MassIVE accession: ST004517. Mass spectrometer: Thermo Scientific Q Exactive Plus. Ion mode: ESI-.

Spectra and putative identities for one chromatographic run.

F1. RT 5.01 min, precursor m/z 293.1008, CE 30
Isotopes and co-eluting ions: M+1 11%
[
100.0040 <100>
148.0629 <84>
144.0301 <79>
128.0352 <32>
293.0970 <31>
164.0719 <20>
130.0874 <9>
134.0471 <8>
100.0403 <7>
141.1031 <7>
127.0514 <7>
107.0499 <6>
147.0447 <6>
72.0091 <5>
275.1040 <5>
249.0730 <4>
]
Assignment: Ion formula C11H13N6O4-; adduct and structure open. Estimated probability 0.91.
Fragment ions: 293.0970 C11H13N6O4- precursor; 148.0629 C6H6N5-; 144.0301 C5H6NO4-; 134.0471 C5H4N5-; 128.0352 C5H6NO3-; 127.0514 C5H7N2O2-; 107.0499 C7H7O-; 100.0403 C4H6NO2-; 100.0040 C3H2NO3-; 72.0091 C2H2NO2-

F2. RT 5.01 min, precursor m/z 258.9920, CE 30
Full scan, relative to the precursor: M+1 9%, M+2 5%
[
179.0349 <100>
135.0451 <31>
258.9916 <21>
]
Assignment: Ion C9H7O7S-, likely [M-H]- of C9H8O7S; structure open. Estimated probability 0.98.
Fragment ions: 258.9916 C9H7O7S- precursor; 179.0349 C9H7O4-; 135.0451 C8H7O2-
Ranked candidates for C9H8O7S [M-H]-: 0.17 caffeic acid 3-sulfate, O=C(O)C=Cc1ccc(O)c(OS(=O)(=O)O)c1; 0.17 Caffeic acid 4-O-sulfate, O=C(O)C=Cc1ccc(OS(=O)(=O)O)c(O)c1; 0.66 other

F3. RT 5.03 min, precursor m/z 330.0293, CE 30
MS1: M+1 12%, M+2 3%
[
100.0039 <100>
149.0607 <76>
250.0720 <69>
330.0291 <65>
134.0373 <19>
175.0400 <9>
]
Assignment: Ion C12H12NO8S-, likely [M-H]- of C12H13NO8S; structure open. Estimated probability 0.99.
Fragment ions: 330.0291 C12H12NO8S- precursor; 250.0720 C12H12NO5-; 175.0400 C10H7O3-; 149.0607 C9H9O2-; 134.0373 C8H6O2-•; 100.0039 C3H2NO3-
Ranked candidates for C12H13NO8S [M-H]-: 0.11 COc1cc(C=CC(=O)NCC(=O)O)ccc1OS(=O)(=O)O (in silico); 0.89 other

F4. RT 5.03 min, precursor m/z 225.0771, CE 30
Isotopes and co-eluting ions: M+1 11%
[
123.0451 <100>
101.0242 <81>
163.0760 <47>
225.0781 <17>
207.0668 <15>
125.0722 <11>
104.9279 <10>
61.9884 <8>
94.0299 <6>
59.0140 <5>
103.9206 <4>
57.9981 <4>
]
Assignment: Ion formula C11H13O5-; adduct and structure open. Estimated probability 1.00.
Fragment ions: 225.0781 C11H13O5- precursor; 207.0668 C11H11O4-; 163.0760 C10H11O2-; 123.0451 C7H7O2-; 101.0242 C4H5O3-; 59.0140 C2H3O2-

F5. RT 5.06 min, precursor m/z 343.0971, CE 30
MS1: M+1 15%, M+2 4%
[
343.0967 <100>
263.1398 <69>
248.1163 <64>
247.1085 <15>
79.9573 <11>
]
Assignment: Ion C14H19N2O6S-, likely [M-H]- of C14H20N2O6S; structure open. Estimated probability 0.90.
Fragment ions: 343.0967 C14H19N2O6S- precursor; 263.1398 C14H19N2O3-; 248.1163 C13H16N2O3-•; 247.1085 C13H15N2O3-
Ranked candidates for C14H20N2O6S [M-H]-: 0.24 COc1cc(C=CC(O)=NCCCCN)ccc1OS(=O)(=O)O; 0.76 other

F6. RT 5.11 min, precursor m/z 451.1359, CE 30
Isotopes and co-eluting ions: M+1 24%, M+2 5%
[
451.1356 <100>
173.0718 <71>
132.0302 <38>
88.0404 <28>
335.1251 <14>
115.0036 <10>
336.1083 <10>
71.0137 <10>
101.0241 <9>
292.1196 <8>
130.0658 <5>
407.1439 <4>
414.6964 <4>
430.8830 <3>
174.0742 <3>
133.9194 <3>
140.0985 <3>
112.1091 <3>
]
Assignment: Ion C20H23N2O10-, likely [M-H]- of C20H24N2O10; structure open. Estimated probability 0.99.
Fragment ions: 451.1356 C20H23N2O10- precursor; 336.1083 C16H18NO7-; 335.1251 C16H19N2O6-; 292.1196 C15H18NO5-; 173.0718 C10H9N2O-; 132.0302 C4H6NO4-; 130.0658 C9H8N-; 115.0036 C4H3O4-; 101.0241 C4H5O3-; 88.0404 C3H6NO2-; 71.0137 C3H3O2-
Ranked candidates for C20H24N2O10 [M-H]-: 0.22 O=C(O)CC(NC(=O)Cc1cn(C2OC(CO)C(O)C(O)C2O)c2ccccc12)C(=O)O (in silico); 0.78 other

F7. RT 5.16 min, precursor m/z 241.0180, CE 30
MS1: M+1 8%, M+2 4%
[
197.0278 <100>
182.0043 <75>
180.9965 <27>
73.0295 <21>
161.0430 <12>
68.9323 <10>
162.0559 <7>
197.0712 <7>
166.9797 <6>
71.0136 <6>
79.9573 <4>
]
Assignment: Precursor ion composition C10H9O5S-; no structure assigned.
Fragment ions: 197.0278 C9H9O3S-; 182.0043 C8H6O3S-•; 180.9965 C8H5O3S-; 73.0295 C3H5O2-; 71.0136 C3H3O2-

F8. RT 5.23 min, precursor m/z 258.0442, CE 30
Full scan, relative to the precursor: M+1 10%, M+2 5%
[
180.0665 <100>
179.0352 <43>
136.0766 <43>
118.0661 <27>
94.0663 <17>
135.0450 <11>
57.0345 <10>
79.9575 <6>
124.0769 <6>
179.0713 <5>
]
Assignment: Ion C10H12NO5S-, likely [M-H]- of C10H13NO5S; structure open. Estimated probability 0.92.
Fragment ions: 180.0665 C9H10NO3-; 179.0713 C10H11O3-; 179.0352 C9H7O4-; 136.0766 C8H10NO-; 135.0450 C8H7O2-; 124.0769 C7H10NO-; 118.0661 C8H8N-; 94.0663 C6H8N-; 57.0345 C3H5O-

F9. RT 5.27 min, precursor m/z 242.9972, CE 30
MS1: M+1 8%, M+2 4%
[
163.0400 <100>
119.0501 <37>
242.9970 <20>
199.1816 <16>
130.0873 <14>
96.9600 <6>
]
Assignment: Ion C9H7O6S-, likely [M-H]- of C9H8O6S; structure open. Likely class: Cinnamic acids and derivatives. Estimated probability 0.97.
Fragment ions: 242.9970 C9H7O6S- precursor; 163.0400 C9H7O3-; 119.0501 C8H7O-; 96.9600 HO4S-

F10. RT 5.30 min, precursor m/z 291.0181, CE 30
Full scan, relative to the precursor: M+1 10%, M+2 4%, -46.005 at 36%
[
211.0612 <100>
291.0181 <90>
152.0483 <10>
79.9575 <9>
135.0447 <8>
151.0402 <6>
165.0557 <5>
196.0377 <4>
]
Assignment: Ion formula C10H11O8S-; adduct and structure open. Estimated probability 1.00.
Fragment ions: 291.0181 C10H11O8S- precursor; 211.0612 C10H11O5-; 165.0557 C9H9O3-; 152.0483 C8H8O3-•; 151.0402 C8H7O3-; 135.0447 C8H7O2-

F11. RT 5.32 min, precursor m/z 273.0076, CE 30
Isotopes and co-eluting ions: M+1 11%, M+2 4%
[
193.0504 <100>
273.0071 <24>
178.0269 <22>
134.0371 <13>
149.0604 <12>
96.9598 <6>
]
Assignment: Ion C10H9O7S-, likely [M-H]- of C10H10O7S; structure open. Estimated probability 1.00.
Fragment ions: 273.0071 C10H9O7S- precursor; 193.0504 C10H9O4-; 178.0269 C9H6O4-•; 149.0604 C9H9O2-; 134.0371 C8H6O2-•; 96.9598 HO4S-
Ranked candidates for C10H10O7S [M-H]-: 0.48 ferulic acid 4-sulfate, COc1cc(C=CC(=O)O)ccc1OS(=O)(=O)O; 0.09 Isoferulic acid 3-sulfate, COc1ccc(C=CC(=O)O)cc1OS(=O)(=O)O; 0.43 other

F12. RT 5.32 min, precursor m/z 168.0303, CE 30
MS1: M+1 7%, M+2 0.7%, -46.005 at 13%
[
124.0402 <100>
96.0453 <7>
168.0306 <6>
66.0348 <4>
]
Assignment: Ion formula C7H6NO4-; adduct and structure open. Estimated probability 0.99.
Fragment ions: 168.0306 C7H6NO4- precursor; 124.0402 C6H6NO2-; 96.0453 C5H6NO-; 66.0348 C4H4N-

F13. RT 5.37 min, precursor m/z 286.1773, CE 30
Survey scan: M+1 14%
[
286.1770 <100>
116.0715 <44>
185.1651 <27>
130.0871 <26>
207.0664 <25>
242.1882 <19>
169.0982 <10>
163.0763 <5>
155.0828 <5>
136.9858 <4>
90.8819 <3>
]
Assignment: Ion C13H24N3O4-, likely [M-H]- of C13H25N3O4; structure open. Estimated probability 0.96.
Fragment ions: 286.1770 C13H24N3O4- precursor; 242.1882 C12H24N3O2-; 185.1651 C10H21N2O-; 169.0982 C8H13N2O2-; 163.0763 C10H11O2-; 155.0828 C7H11N2O2-; 130.0871 C6H12NO2-; 116.0715 C5H10NO2-
Ranked candidates for C13H25N3O4 [M-H]-: 0.07 Gly-Ile-Val, CCC(C)C(NC(=O)CN)C(=O)NC(C(=O)O)C(C)C; 0.04 Gly-Leu-Val, CC(C)CC(NC(=O)CN)C(=O)NC(C(=O)O)C(C)C; 0.89 other

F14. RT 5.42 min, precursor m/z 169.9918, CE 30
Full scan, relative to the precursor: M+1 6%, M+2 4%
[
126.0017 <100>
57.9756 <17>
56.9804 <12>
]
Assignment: Ion C6H4NO3S-, likely [M-H]- of C6H5NO3S; structure open. Estimated probability 0.99.
Fragment ions: 126.0017 C5H4NOS-; 57.9756 CNS-; 56.9804 C2HS-
Ranked candidates for C6H5NO3S [M-H]-: 0.23 2-acetyl-1,3-thiazole-4-carboxylic acid, CC(=O)c1nc(C(=O)O)cs1; 0.04 5-acetyl-1,3-thiazole-2-carboxylic acid, CC(=O)c1cnc(C(=O)O)s1; 0.03 2-acetyl-1,3-thiazole-5-carboxylic acid, CC(=O)c1ncc(C(=O)O)s1; 0.70 other

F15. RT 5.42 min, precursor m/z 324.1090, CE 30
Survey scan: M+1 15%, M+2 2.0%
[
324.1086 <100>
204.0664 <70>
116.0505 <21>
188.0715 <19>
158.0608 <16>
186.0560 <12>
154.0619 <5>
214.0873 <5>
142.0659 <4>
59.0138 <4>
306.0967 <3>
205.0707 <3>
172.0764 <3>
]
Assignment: Ion C15H18NO7-, likely [M-H]- of C15H19NO7; structure open. Estimated probability 0.95.
Fragment ions: 324.1086 C15H18NO7- precursor; 214.0873 C13H12NO2-; 204.0664 C11H10NO3-; 188.0715 C11H10NO2-; 186.0560 C11H8NO2-; 172.0764 C11H10NO-; 158.0608 C10H8NO-; 142.0659 C10H8N-; 116.0505 C8H6N-; 59.0138 C2H3O2-
Ranked candidates for C15H19NO7 [M-H]-: 0.12 O=C(O)C(O)(Cc1c[nH]c2ccccc12)C(O)C(O)C(O)CO (in silico); 0.88 other

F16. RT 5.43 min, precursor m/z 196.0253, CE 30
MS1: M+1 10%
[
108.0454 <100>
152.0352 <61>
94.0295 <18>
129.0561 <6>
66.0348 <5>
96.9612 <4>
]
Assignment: Ion C8H6NO5-, likely [M-H]- of C8H7NO5; structure open. Estimated probability 0.99.
Fragment ions: 152.0352 C7H6NO3-; 108.0454 C6H6NO-; 94.0295 C5H4NO-; 66.0348 C4H4N-

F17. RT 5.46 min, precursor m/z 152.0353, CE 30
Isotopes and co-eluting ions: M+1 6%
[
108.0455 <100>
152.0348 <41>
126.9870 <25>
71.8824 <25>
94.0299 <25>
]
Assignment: Ion C7H6NO3-, likely [M-H]- of C7H7NO3; structure open. Estimated probability 0.98.
Fragment ions: 152.0348 C7H6NO3- precursor; 108.0455 C6H6NO-; 94.0299 C5H4NO-
Ranked candidates for C7H7NO3 [M-H]-: 0.30 3-amino-5-hydroxybenzoic acid, Nc1cc(O)cc(C(=O)O)c1; 0.07 4-aminosalicylic acid, Nc1ccc(C(=O)O)c(O)c1; 0.06 3-Hydroxyanthranilic acid, Nc1c(O)cccc1C(=O)O; 0.57 other

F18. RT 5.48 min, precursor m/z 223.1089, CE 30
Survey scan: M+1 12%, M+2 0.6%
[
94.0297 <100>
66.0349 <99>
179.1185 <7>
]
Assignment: Ion formula C11H15N2O3-; adduct and structure open. Estimated probability 0.99.
Fragment ions: 179.1185 C10H15N2O-; 94.0297 C5H4NO-; 66.0349 C4H4N-

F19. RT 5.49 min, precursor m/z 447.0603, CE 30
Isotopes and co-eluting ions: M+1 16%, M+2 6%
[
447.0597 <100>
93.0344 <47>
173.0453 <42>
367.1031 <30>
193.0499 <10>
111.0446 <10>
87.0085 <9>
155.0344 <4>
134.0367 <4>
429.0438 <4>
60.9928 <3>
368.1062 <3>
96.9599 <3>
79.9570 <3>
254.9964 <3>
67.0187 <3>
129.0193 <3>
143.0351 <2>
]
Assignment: Ion C17H19O12S-, likely [M-H]- of C17H20O12S; structure open. Estimated probability 0.96.
Fragment ions: 447.0597 C17H19O12S- precursor; 367.1031 C17H19O9-; 254.9964 C10H7O6S-; 193.0499 C10H9O4-; 173.0453 C7H9O5-; 155.0344 C7H7O4-; 143.0351 C6H7O4-; 129.0193 C5H5O4-; 111.0446 C6H7O2-; 96.9599 HO4S-; 93.0344 C6H5O-; 87.0085 C3H3O3-; 67.0187 C4H3O-; 60.9928 CHO3-

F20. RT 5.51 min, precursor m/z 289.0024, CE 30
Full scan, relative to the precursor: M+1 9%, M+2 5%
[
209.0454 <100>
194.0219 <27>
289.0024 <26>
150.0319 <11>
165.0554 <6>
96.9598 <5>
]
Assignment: Ion C10H9O8S-, likely [M-H]- of C10H10O8S; structure open. Likely class: Cinnamic acids and derivatives. Estimated probability 0.99.
Fragment ions: 289.0024 C10H9O8S- precursor; 209.0454 C10H9O5-; 194.0219 C9H6O5-•; 165.0554 C9H9O3-; 150.0319 C8H6O3-•; 96.9598 HO4S-
Ranked candidates for C10H10O8S [M-H]-: 0.05 COc1cc(C=CC(=O)O)cc(O)c1OS(=O)(=O)O (in silico); 0.05 COc1cc(C=CC(=O)O)cc(OS(=O)(=O)O)c1O (in silico); 0.90 other

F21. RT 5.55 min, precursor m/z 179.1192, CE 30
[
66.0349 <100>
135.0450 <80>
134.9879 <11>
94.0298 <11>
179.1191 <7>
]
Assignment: Ion C10H15N2O-, likely [M-H]- of C10H16N2O; structure open. Estimated probability 0.93.
Fragment ions: 179.1191 C10H15N2O- precursor; 94.0298 C5H4NO-; 66.0349 C4H4N-

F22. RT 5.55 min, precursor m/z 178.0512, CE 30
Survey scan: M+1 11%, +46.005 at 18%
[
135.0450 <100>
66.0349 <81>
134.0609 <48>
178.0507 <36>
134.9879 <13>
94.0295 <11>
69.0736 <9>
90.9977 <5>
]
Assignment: Ion C9H8NO3-, likely [M-H]- of C9H9NO3; structure open. Estimated probability 0.71.
Fragment ions: 178.0507 C9H8NO3- precursor; 135.0450 C8H7O2-; 134.0609 C8H8NO-; 94.0295 C5H4NO-; 66.0349 C4H4N-
Ranked candidates for C9H9NO3 [M-H]-: 0.08 3-(3,4-dihydroxyphenyl)prop-2-enamide, NC(=O)C=Cc1ccc(O)c(O)c1; 0.03 [C-]#[N+]C1=CC(O)C(C=CC(=O)O)C1 (in silico); 0.89 other

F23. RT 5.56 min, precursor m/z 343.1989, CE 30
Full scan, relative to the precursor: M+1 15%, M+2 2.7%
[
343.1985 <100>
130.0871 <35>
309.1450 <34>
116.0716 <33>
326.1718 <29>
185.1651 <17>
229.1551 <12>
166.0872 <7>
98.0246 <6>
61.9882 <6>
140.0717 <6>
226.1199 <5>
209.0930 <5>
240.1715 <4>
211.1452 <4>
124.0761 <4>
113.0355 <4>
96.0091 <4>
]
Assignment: Ion formula C15H27N4O5-; adduct and structure open. Estimated probability 1.00.
Fragment ions: 343.1985 C15H27N4O5- precursor; 326.1718 C15H24N3O5-; 240.1715 C12H22N3O2-; 229.1551 C11H21N2O3-; 226.1199 C10H16N3O3-; 211.1452 C11H19N2O2-; 209.0930 C10H13N2O3-; 185.1651 C10H21N2O-; 166.0872 C9H12NO2-; 140.0717 C7H10NO2-; 130.0871 C6H12NO2-; 124.0761 C7H10NO-; 116.0716 C5H10NO2-; 113.0355 C4H5N2O2-; 98.0246 C4H4NO2-; 96.0091 C4H2NO2-

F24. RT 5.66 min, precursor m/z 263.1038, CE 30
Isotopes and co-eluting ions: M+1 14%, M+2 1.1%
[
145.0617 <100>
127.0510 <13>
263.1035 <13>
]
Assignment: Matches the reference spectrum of Phenylacetylglutamine. Formula C13H16N2O4, ion [M-H]-, structure NC(=O)CCC(NC(=O)Cc1ccccc1)C(=O)O.
Fragment ions: 263.1035 C13H15N2O4- precursor; 145.0617 C5H9N2O3- from *NC(CCC(N)=O)C(=O)O; 127.0510 C5H7N2O2-

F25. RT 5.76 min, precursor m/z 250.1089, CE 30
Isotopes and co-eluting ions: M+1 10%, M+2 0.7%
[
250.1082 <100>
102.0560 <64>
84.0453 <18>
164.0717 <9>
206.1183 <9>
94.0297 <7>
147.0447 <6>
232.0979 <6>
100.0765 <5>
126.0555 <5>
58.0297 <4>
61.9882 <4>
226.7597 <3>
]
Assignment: Ion C13H16NO4-, likely [M-H]- of C13H17NO4; structure open. Likely class: Carboxylic acids and derivatives. Estimated probability 0.98.
Fragment ions: 250.1082 C13H16NO4- precursor; 232.0979 C13H14NO3-; 206.1183 C12H16NO2-; 164.0717 C9H10NO2-; 147.0447 C9H7O2-; 126.0555 C6H8NO2-; 102.0560 C4H8NO2-; 100.0765 C5H10NO-; 94.0297 C5H4NO-; 84.0453 C4H6NO-; 58.0297 C2H4NO-
Ranked candidates for C13H17NO4 [M-H]-: 0.20 O=C(O)CCCNC(=O)CCc1ccc(O)cc1 (in silico); 0.80 other

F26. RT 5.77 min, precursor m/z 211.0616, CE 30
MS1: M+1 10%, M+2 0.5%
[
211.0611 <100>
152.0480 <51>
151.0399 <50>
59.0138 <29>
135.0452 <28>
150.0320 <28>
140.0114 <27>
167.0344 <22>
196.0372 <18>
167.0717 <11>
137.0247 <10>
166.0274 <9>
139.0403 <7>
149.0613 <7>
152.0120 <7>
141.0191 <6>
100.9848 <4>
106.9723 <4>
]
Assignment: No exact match. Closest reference: 4Hydroxy3MEthoxyPhenylPropionic acid, COc1cc(CCC(=O)O)ccc1O ([M-H]- 195.0663), shifted by +15.9949 (+O). Formula C10H12O5, [M-H]-. The link is tentative.
Fragment ions: 211.0611 C10H11O5- precursor; 167.0717 C9H11O3-; 167.0344 C8H7O4-; 166.0274 C8H6O4-•; 152.0480 C8H8O3-•; 151.0399 C8H7O3-; 150.0320 C8H6O3-•; 149.0613 C9H9O2-; 141.0191 C6H5O4-; 140.0114 C6H4O4-•; 139.0403 C7H7O3-; 137.0247 C7H5O3-; 135.0452 C8H7O2-; 59.0138 C2H3O2-

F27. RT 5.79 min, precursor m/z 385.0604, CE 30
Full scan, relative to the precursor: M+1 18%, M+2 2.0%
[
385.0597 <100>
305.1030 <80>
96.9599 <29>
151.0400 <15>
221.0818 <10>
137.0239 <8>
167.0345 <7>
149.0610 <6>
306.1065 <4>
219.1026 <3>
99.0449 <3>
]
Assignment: Ion C16H17O9S-, likely [M-H]- of C16H18O9S; structure open. Estimated probability 0.99.
Fragment ions: 385.0597 C16H17O9S- precursor; 305.1030 C16H17O6-; 221.0818 C12H13O4-; 219.1026 C13H15O3-; 167.0345 C8H7O4-; 151.0400 C8H7O3-; 149.0610 C9H9O2-; 137.0239 C7H5O3-; 99.0449 C5H7O2-; 96.9599 HO4S-

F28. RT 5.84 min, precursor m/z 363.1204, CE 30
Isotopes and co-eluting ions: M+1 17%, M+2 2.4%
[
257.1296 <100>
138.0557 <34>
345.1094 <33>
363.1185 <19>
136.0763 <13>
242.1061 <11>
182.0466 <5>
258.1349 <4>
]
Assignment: Ion formula probably C17H19N2O7-. Estimated probability 0.57.
Fragment ions: 363.1185 C17H19N2O7- precursor; 345.1094 C17H17N2O6-; 257.1296 C15H17N2O2-; 242.1061 C14H14N2O2-•; 182.0466 C8H8NO4-; 138.0557 C7H8NO2-; 136.0763 C8H10NO-

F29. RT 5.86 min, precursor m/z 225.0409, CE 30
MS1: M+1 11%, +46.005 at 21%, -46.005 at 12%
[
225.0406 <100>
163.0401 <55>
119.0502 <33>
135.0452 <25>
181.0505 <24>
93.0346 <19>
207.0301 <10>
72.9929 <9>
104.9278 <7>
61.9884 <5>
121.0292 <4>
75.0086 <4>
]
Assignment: Ion formula C10H9O6-; adduct and structure open. Estimated probability 1.00.
Fragment ions: 225.0406 C10H9O6- precursor; 207.0301 C10H7O5-; 181.0505 C9H9O4-; 163.0401 C9H7O3-; 135.0452 C8H7O2-; 121.0292 C7H5O2-; 119.0502 C8H7O-; 93.0346 C6H5O-; 75.0086 C2H3O3-; 72.9929 C2HO3-
